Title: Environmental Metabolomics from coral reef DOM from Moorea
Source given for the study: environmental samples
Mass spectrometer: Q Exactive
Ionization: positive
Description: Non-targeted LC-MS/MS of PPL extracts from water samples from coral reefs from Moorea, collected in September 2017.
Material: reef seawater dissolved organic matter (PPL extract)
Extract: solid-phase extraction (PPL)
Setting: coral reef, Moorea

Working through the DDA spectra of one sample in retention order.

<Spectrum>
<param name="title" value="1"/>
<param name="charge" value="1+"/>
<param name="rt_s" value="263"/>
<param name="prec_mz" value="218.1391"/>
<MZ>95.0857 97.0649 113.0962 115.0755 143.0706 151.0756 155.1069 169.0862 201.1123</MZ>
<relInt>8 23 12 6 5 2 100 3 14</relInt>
<ann>"C7H11+" "C6H9O+" "C7H13O+" "C6H11O2+" "C7H11O3+ (C3H9NO lost)" "" "C9H15O2+ (CH5NO2 lost)" "" "C10H17O4+ (NH3 lost)"</ann>
</Spectrum>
The ion is C10H20NO4+. Estimated probability 1.00.

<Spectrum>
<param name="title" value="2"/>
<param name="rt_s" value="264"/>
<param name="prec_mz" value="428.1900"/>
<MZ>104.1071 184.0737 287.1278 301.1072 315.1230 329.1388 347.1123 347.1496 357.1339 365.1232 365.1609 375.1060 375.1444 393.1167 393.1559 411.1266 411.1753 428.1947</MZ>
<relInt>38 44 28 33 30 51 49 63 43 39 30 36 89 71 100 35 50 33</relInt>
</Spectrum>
No annotation.

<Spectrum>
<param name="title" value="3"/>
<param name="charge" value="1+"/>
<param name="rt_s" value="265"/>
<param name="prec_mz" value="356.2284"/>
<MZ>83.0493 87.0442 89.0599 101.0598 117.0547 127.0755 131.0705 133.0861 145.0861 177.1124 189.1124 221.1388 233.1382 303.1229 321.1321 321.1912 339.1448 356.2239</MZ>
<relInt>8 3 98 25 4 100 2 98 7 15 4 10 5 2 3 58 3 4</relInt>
<ann>"C5H7O+" "" "C4H9O2+" "C5H9O2+" "" "C7H11O2+" "" "C6H13O3+" "C7H13O3+" "C8H17O4+" "" "C10H21O5+" "" "" "" "C15H29O7+ (H2O + NH3 lost)" "" ""</ann>
</Spectrum>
Ion C15H34NO8+, likely [M+NH4]+ of C15H30O8; structure open. Estimated probability 0.99.

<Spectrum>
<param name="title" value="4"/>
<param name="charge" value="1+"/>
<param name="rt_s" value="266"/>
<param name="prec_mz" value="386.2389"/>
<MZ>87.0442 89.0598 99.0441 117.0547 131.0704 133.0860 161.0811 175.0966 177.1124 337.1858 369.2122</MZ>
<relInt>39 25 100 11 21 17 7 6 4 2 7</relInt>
<ann>"C4H7O2+" "C4H9O2+" "C5H7O2+" "C5H9O3+" "C6H11O3+" "C6H13O3+" "C7H13O4+" "C8H15O4+" "" "" "C16H33O9+ (NH3 lost)"</ann>
</Spectrum>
Ion C16H36NO9+, likely [M+NH4]+ of C16H32O9; structure open. Estimated probability 1.00.
Ranked candidates for C16H32O9 [M+NH4]+: COC(=O)CCOCCOCCOCCOCCOCCOCCO 27% | other 73%

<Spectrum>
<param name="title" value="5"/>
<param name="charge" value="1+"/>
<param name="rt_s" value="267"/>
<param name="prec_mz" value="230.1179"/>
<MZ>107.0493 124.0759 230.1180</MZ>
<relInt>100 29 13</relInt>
<ann>"C7H7O+" "C7H10NO+" "precursor"</ann>
</Spectrum>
The ion is C14H16NO2+. Estimated probability 1.00.

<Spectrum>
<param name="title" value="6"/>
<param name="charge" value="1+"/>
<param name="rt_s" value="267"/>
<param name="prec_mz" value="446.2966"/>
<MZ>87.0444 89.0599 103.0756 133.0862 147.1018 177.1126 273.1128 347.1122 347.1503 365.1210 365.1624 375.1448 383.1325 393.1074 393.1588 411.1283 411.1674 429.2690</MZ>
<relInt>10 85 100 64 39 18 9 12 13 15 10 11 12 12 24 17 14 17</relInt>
<ann>"C4H7O2+" "C4H9O2+" "C5H11O2+" "C6H13O3+" "C7H15O3+" "C8H17O4+" "" "" "" "" "" "" "" "" "" "" "" "C19H41O10+ (NH3 lost)"</ann>
</Spectrum>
Ion C19H44NO10+, likely [M+NH4]+ of C19H40O10; structure open. Class: Organooxygen compounds. Estimated probability 0.98.
Ranked candidates for C19H40O10 [M+NH4]+: nonaethylene glycol monomethyl ether, COCCOCCOCCOCCOCCOCCOCCOCCOCCO 25% | other 75%

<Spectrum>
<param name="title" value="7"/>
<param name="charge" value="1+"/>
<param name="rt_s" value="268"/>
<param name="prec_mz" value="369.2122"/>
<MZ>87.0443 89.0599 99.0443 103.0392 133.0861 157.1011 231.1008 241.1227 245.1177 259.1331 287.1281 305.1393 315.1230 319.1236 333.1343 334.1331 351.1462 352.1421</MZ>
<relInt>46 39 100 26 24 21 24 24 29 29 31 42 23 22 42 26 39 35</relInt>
<ann>"C4H7O2+" "C4H9O2+" "C5H7O2+" "C4H7O3+" "C6H13O3+" "C12H13+" "" "" "" "" "" "" "" "" "" "" "" ""</ann>
</Spectrum>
Ion C16H33O9+, likely [M+H]+ of C16H32O9; structure open. Estimated probability 0.92.
Ranked candidates for C16H32O9 [M+H]+: COC(=O)CCOCCOCCOCCOCCOCCOCCO 27% | other 73%

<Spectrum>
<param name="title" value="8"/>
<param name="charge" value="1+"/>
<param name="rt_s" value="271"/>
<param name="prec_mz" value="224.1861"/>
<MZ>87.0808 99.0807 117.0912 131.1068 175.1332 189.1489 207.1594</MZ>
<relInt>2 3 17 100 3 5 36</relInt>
<ann>"" "" "C6H13O2+" "C7H15O2+ (C3H11NO2 lost)" "" "C10H21O3+ (H2O + NH3 lost)" "C10H23O4+ (NH3 lost)"</ann>
</Spectrum>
Ion C10H26NO4+, likely [M+NH4]+ of C10H22O4; structure open. Estimated probability 0.99.
Ranked candidates for C10H22O4 [M+NH4]+: COCC(C)OCC(C)OCC(C)O 8% | 3-[3-(3-methoxypropoxy)propoxy]propan-1-ol, COCCCOCCCOCCCO 7% | 1-[1-(2-methoxypropoxy)propan-2-yloxy]propan-2-ol, COC(C)COCC(C)OCC(C)O 7% | 1-[2-(2-methoxypropoxy)propoxy]propan-2-ol, COC(C)COC(C)COCC(C)O 3% | other 75%

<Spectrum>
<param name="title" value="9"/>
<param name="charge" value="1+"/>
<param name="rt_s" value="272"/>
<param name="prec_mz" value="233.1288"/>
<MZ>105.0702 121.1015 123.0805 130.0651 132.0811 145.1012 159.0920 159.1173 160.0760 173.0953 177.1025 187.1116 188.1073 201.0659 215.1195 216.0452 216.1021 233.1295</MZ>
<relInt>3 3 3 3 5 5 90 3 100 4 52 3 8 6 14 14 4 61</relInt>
<ann>"" "" "" "" "C9H10N+" "C11H13+ (C2H4N2O2 lost)" "C10H11N2+ (C3H6O2 lost)" "" "C10H10NO+ (C3H7NO lost)" "" "C10H13N2O+ (C3H4O lost)" "" "C12H14NO+ (CH3NO lost)" "" "" "" "" "precursor"</ann>
</Spectrum>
Ion C13H17N2O2+, likely [M+H]+ of C13H16N2O2; structure open. Class: Indoles and derivatives. Estimated probability 0.96.
Ranked candidates for C13H16N2O2 [M+H]+: C3:0 Serotonin, CCC(=O)NCCc1c[nH]c2ccc(O)cc12 (in silico) 10% | other 90%

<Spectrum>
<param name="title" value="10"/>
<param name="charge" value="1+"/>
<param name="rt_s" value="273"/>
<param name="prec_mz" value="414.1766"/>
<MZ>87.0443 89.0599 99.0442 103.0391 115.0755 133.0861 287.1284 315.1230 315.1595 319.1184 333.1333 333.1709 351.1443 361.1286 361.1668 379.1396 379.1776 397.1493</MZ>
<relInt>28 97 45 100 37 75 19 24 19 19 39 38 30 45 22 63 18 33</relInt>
<ann>"C4H7O2+" "C4H9O2+" "C5H7O2+" "C4H7O3+" "C6H11O2+" "C6H13O3+" "C17H19O4+" "C18H19O5+ (CH9NO4 lost)" "" "C17H19O6+ (C2H9NO3 lost)" "C18H21O6+ (CH7NO3 lost)" "" "C18H23O7+ (CH5NO2 lost)" "C19H21O7+ (2 H2O + NH3 lost)" "" "C19H23O8+ (H2O + NH3 lost)" "" "C19H25O9+ (NH3 lost)"</ann>
</Spectrum>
Ion C19H28NO9+, likely [M+NH4]+ of C19H24O9; structure open. Estimated probability 0.95.

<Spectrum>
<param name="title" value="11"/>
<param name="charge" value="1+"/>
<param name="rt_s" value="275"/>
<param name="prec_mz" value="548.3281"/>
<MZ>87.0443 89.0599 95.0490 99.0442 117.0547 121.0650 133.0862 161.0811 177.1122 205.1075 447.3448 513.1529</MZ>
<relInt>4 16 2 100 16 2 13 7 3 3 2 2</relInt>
<ann>"" "C4H9O2+" "" "C5H7O2+" "C5H9O3+" "" "C6H13O3+" "C7H13O4+" "" "" "" ""</ann>
</Spectrum>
Ion C23H50NO13+, likely [M+NH4]+ of C23H46O13; structure open. Estimated probability 0.96.
Ranked candidates for C23H46O13 [M+NH4]+: O=C(O)CCOCCOCCOCCOCCOCCOCCOCCOCCOCCOCCO 13% | O=C(CCOCCOCCOCCOCCOCCOCCOCCOCCOCCO)OCCO (in silico) 8% | other 79%

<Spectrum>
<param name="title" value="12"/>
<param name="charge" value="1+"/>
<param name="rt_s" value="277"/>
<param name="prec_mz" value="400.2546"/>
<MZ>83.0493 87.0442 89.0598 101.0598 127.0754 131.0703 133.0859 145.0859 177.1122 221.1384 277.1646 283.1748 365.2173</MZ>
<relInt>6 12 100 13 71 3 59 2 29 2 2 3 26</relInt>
<ann>"C5H7O+" "C4H7O2+" "C4H9O2+" "C5H9O2+" "C7H11O2+" "" "C6H13O3+" "" "C8H17O4+" "" "" "" "C17H33O8+ (H2O + NH3 lost)"</ann>
</Spectrum>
Ion C17H38NO9+, likely [M+NH4]+ of C17H34O9; structure open. Estimated probability 0.97.

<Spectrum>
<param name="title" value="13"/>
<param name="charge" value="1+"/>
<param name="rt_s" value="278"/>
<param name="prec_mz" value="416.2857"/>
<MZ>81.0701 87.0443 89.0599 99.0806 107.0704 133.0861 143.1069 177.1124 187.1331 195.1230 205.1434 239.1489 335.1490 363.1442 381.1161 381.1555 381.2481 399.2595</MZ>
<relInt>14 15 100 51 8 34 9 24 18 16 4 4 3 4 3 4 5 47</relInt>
<ann>"C6H9+" "C4H7O2+" "C4H9O2+" "C6H11O+" "C4H11O3+" "C6H13O3+" "C8H15O2+" "C8H17O4+" "C10H19O3+" "C8H19O5+" "" "" "" "" "" "" "C18H37O8+ (H2O + NH3 lost)" "C18H39O9+ (NH3 lost)"</ann>
</Spectrum>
Ion C18H42NO9+, likely [M+NH4]+ of C18H38O9; structure open. Class: Organooxygen compounds. Estimated probability 0.98.

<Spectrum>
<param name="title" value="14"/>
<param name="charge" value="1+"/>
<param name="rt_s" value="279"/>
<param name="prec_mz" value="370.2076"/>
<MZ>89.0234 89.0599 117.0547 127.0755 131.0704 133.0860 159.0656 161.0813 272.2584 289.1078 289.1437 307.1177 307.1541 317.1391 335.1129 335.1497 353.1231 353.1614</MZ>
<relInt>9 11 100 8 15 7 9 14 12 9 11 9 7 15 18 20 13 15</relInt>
<ann>"C3H5O3+" "C4H9O2+" "C5H9O3+" "C7H11O2+" "C6H11O3+" "C6H13O3+" "C7H11O4+" "C7H13O4+" "" "" "" "" "" "" "" "" "" ""</ann>
</Spectrum>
Ion C15H32NO9+, likely [M+NH4]+ of C15H28O9; structure open. Class: Carboxylic acids and derivatives. Estimated probability 0.95.
Ranked candidates for C15H28O9 [M+NH4]+: COC(=O)CCOCCOCCOCCOCCOCC(=O)OC 5% | COC(=O)COCCOCCOCCOCCOCCOC(C)=O 5% | COC(=O)CCOCCOCCOCCOCCOCCC(=O)O 4% | other 86%

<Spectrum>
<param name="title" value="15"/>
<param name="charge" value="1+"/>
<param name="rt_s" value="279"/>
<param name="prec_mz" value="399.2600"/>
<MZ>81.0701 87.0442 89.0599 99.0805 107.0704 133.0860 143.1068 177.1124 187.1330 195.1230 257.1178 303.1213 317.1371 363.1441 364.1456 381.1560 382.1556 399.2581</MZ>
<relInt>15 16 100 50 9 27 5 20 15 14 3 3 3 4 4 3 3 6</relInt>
<ann>"C6H9+" "C4H7O2+" "C4H9O2+" "C6H11O+" "C4H11O3+" "C6H13O3+" "C8H15O2+" "C8H17O4+" "C10H19O3+" "C8H19O5+" "" "" "" "" "" "" "" "precursor"</ann>
</Spectrum>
Ion C18H39O9+, likely [M+H]+ of C18H38O9; structure open. Estimated probability 0.94.

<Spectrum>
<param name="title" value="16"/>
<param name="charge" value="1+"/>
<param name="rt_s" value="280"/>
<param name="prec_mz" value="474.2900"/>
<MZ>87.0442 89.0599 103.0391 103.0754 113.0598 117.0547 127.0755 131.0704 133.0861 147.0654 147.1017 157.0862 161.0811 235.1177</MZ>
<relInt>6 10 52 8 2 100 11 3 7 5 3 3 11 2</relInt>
<ann>"C4H7O2+" "C4H9O2+" "C4H7O3+" "C5H11O2+" "" "C5H9O3+" "C7H11O2+" "" "C6H13O3+" "C6H11O4+" "" "" "C7H13O4+" ""</ann>
</Spectrum>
Ion C20H44NO11+, likely [M+NH4]+ of C20H40O11; structure open. Estimated probability 0.99.

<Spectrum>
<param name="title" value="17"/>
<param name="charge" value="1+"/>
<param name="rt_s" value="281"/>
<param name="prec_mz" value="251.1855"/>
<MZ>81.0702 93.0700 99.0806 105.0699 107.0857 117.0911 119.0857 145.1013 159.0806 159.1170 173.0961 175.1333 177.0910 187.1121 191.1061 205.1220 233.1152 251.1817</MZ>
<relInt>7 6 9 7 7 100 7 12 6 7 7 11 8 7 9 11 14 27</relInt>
<ann>"C6H9+" "C7H9+" "C6H11O+" "C8H9+" "C8H11+" "C6H13O2+" "C9H11+" "" "" "" "" "C9H19O3+ (C3H8O2 lost)" "" "" "" "" "" ""</ann>
</Spectrum>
Ion C12H27O5+, likely [M+H]+ of C12H26O5; structure open. Class: Organooxygen compounds. Estimated probability 0.99.

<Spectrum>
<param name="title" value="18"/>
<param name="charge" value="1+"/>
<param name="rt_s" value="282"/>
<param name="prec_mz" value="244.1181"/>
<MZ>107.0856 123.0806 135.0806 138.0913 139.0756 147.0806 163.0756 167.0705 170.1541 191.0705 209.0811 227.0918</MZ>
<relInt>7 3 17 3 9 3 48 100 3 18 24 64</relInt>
<ann>"C8H11+" "" "C9H11O+" "" "C8H11O2+" "" "C10H11O2+ (CH7NO3 lost)" "C9H11O3+ (C2H7NO2 lost)" "" "C11H11O3+ (2 H2O + NH3 lost)" "C11H13O4+ (H2O + NH3 lost)" "C11H15O5+ (NH3 lost)"</ann>
</Spectrum>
The ion is C11H18NO5+. Estimated probability 1.00.

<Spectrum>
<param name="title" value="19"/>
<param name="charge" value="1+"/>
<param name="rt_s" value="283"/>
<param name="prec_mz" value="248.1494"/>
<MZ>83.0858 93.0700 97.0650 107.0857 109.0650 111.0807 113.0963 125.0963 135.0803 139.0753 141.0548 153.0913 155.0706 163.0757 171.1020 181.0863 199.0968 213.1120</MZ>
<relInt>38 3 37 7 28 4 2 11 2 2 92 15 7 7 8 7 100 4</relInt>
<ann>"C6H11+" "" "C6H9O+" "C8H11+" "C7H9O+" "" "" "C8H13O+" "" "" "" "C9H13O2+ (C2H9NO3 lost)" "C8H11O3+ (C3H11NO2 lost)" "C10H11O2+ (CH11NO3 lost)" "C9H15O3+ (C2H7NO2 lost)" "C10H13O3+ (CH9NO2 lost)" "C10H15O4+ (CH7NO lost)" ""</ann>
</Spectrum>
Ion C11H22NO5+, likely [M+NH4]+ of C11H18O5; structure open. Estimated probability 0.99.

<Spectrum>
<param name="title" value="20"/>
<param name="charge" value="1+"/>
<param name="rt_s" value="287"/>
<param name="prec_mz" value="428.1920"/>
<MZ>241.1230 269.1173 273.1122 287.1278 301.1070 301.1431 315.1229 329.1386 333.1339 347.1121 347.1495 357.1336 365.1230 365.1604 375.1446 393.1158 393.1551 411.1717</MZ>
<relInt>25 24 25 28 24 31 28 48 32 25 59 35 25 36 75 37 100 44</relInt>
<ann>"" "C17H17O3+" "" "C17H19O4+" "C17H17O5+" "C18H21O4+" "C18H19O5+" "C19H21O5+ (CH9NO4 lost)" "C18H21O6+ (C2H9NO3 lost)" "C18H19O7+ (C2H11NO2 lost)" "C19H23O6+ (CH7NO3 lost)" "C20H21O6+ (H9NO3 lost)" "C18H21O8+ (C2H9NO lost)" "C19H25O7+ (CH5NO2 lost)" "C20H23O7+ (2 H2O + NH3 lost)" "" "C20H25O8+ (H2O + NH3 lost)" ""</ann>
</Spectrum>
Ion C20H30NO9+, likely [M+NH4]+ of C20H26O9; structure open. Estimated probability 0.97.

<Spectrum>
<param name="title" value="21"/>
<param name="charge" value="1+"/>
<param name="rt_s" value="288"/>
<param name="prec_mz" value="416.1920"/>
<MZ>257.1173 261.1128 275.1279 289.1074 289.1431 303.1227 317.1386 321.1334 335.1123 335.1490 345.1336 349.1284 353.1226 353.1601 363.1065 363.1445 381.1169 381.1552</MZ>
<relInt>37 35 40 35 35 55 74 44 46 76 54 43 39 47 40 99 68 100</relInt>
<ann>"C16H17O3+" "" "C16H19O4+" "C16H17O5+" "C17H21O4+" "C17H19O5+" "C18H21O5+ (CH9NO4 lost)" "C17H21O6+ (C2H9NO3 lost)" "C17H19O7+ (C2H11NO2 lost)" "C18H23O6+ (CH7NO3 lost)" "C19H21O6+ (H9NO3 lost)" "C18H21O7+ (CH9NO2 lost)" "C17H21O8+ (C2H9NO lost)" "C18H25O7+ (CH5NO2 lost)" "" "C19H23O7+ (2 H2O + NH3 lost)" "" "C19H25O8+ (H2O + NH3 lost)"</ann>
</Spectrum>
Ion C19H30NO9+, likely [M+NH4]+ of C19H26O9; structure open. Estimated probability 0.99.

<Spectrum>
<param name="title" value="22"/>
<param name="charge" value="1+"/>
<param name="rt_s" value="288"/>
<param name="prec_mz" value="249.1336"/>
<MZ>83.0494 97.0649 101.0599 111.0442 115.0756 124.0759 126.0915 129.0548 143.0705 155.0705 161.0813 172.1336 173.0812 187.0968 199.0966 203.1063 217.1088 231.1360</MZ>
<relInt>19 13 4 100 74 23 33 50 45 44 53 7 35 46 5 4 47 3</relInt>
<ann>"C5H7O+" "C6H9O+" "C5H9O2+" "C6H7O2+" "C6H11O2+" "" "" "C6H9O3+" "C7H11O3+" "C8H11O3+ (C3H10O3 lost)" "C7H13O4+ (C4H8O2 lost)" "" "C8H13O4+ (C3H8O2 lost)" "C9H15O4+ (C2H6O2 lost)" "C10H15O4+ (CH6O2 lost)" "" "" ""</ann>
</Spectrum>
Ion C11H21O6+, likely [M+H]+ of C11H20O6; structure open. Estimated probability 0.98.
Ranked candidates for C11H20O6 [M+H]+: 6-O-[2-(2-hydroxyethoxy)ethyl] 1-O-methyl hexanedioate, COC(=O)CCCCC(=O)OCCOCCO (in silico) 13% | O=C(O)CCCCCC(=O)OCCOCCO (in silico) 4% | other 83%

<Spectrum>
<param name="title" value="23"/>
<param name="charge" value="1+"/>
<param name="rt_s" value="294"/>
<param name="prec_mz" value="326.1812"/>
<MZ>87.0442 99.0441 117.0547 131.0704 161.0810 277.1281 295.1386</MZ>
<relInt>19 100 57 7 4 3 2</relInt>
<ann>"C4H7O2+" "C5H7O2+" "C5H9O3+" "C6H11O3+" "" "" ""</ann>
</Spectrum>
Ion C13H28NO8+, likely [M+NH4]+ of C13H24O8; structure open. Estimated probability 0.98.
Ranked candidates for C13H24O8 [M+NH4]+: COC(=O)CCOCCOCCOCCOCCC(=O)O 26% | COC(=O)CCOCCOCCOCCOCC(=O)OC 16% | other 58%

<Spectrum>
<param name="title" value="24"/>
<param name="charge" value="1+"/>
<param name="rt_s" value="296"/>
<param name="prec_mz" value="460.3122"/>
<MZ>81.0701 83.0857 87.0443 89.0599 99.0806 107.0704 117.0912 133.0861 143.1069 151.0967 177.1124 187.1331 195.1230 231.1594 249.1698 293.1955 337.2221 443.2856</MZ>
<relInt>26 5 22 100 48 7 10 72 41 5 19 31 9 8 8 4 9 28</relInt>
<ann>"C6H9+" "C6H11+" "C4H7O2+" "C4H9O2+" "C6H11O+" "C4H11O3+" "C6H13O2+" "C6H13O3+" "C8H15O2+" "C6H15O4+" "C8H17O4+" "C10H19O3+" "C8H19O5+" "C12H23O4+" "C12H25O5+" "" "" "C20H43O10+ (NH3 lost)"</ann>
</Spectrum>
Ion C20H46NO10+, likely [M+NH4]+ of C20H42O10; structure open. Class: Organooxygen compounds. Estimated probability 0.99.

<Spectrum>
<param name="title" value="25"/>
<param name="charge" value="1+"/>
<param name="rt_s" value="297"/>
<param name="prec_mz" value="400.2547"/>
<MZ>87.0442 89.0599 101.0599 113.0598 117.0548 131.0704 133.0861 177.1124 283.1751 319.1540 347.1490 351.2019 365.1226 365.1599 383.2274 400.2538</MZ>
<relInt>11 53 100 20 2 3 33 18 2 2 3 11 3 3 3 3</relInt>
<ann>"C4H7O2+" "C4H9O2+" "C5H9O2+" "C6H9O2+" "" "" "C6H13O3+" "C8H17O4+" "" "" "" "C16H31O8+ (CH7NO lost)" "" "" "" "precursor"</ann>
</Spectrum>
Ion C17H38NO9+, likely [M+NH4]+ of C17H34O9; structure open. Estimated probability 0.98.

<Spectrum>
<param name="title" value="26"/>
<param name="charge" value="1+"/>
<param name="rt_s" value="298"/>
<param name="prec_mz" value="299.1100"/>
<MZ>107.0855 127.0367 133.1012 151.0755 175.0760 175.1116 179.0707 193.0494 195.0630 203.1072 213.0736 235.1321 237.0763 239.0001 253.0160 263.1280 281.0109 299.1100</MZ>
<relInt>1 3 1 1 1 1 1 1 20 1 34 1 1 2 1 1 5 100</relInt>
<ann>"" "C4H8NaO3+" "" "" "" "" "" "" "C8H12NaO4+" "" "C8H14NaO5+ (C4H6O2 lost)" "" "" "" "" "" "" "precursor"</ann>
</Spectrum>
Ion C12H20NaO7+, likely [M+Na]+ of C12H20O7; structure open. Estimated probability 0.97.
Ranked candidates for C12H20O7 [M+Na]+: 3R-[3R-(3R-Hydroxybutyryloxy)-butyryloxy)buteric acid, CC(O)CC(=O)OC(C)CC(=O)OC(C)CC(=O)O 49% | other 51%

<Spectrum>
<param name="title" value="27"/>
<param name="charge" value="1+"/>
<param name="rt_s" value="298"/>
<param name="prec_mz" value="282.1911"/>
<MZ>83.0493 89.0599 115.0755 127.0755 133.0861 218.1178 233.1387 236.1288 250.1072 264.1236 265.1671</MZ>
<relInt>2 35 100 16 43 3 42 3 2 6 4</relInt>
<ann>"" "C4H9O2+" "C6H11O2+" "C7H11O2+" "C6H13O3+" "" "C11H21O5+ (CH7NO lost)" "" "" "" ""</ann>
</Spectrum>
Ion C12H28NO6+, likely [M+NH4]+ of C12H24O6; structure open. Estimated probability 0.99.

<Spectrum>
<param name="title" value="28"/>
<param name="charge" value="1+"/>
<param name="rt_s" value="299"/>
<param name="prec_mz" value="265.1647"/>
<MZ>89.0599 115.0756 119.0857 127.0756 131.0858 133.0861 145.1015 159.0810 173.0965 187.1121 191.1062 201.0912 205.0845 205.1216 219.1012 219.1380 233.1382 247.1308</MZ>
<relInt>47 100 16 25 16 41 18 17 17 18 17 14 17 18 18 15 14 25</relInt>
<ann>"C4H9O2+" "C6H11O2+" "C9H11+" "C7H11O2+" "C10H11+" "C6H13O3+" "C11H13+" "" "" "" "" "" "" "" "" "" "C11H21O5+ (CH4O lost)" ""</ann>
</Spectrum>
The ion is C12H25O6+. Estimated probability 1.00.

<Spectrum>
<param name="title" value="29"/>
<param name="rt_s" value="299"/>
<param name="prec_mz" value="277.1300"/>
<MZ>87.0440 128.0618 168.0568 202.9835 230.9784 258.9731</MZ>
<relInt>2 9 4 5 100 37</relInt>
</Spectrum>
Not annotated.
